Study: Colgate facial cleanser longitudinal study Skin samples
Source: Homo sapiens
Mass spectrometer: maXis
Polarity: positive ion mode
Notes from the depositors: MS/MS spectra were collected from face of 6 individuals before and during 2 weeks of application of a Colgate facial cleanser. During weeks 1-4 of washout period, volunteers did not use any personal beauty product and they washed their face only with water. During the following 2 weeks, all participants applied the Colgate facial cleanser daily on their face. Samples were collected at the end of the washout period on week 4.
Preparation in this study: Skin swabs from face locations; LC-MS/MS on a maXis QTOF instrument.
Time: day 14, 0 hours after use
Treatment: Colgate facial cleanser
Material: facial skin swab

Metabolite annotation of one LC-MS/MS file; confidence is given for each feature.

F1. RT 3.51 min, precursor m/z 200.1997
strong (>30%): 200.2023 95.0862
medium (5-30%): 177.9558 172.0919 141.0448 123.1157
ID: Assigned ions: 123.1157 C9H15+, 95.0862 C7H11+. Ion formula C12H26NO+; adduct and structure open.

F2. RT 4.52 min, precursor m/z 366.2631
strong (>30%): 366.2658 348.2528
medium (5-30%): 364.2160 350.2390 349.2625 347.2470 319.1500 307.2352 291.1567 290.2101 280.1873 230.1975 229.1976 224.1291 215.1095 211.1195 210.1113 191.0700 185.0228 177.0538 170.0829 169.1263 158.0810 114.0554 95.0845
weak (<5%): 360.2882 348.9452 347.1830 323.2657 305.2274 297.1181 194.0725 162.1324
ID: Best ion formula, uncertain: C21H36NO4+.

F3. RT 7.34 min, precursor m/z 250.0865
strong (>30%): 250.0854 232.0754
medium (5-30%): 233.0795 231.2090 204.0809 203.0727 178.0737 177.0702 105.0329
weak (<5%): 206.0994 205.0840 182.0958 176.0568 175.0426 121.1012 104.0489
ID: Main product ions: 232.0754 C16H10NO+, 204.0809 C15H10N+. C16H12NO2+; most likely C16H11NO2 as [M+H]+. No structure assigned.
Ranked candidates for C16H11NO2 [M+H]+: 4-benzylideneisoquinoline-1,3-dione, O=C1NC(=O)c2ccccc2C1=Cc1ccccc1: 0.06; 2-Cyano-3,3-diphenylacrylic acid, N#CC(C(=O)O)=C(c1ccccc1)c1ccccc1: 0.04; other: 0.90

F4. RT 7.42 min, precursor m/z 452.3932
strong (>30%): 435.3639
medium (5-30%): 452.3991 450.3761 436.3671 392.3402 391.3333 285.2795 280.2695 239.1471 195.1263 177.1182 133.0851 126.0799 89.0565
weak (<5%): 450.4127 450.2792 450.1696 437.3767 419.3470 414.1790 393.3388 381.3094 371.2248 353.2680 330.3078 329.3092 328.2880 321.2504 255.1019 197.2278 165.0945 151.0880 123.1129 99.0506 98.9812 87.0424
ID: Ion formula C24H54NO6+; adduct and structure open. Another ion of the same compound would help confirm this.
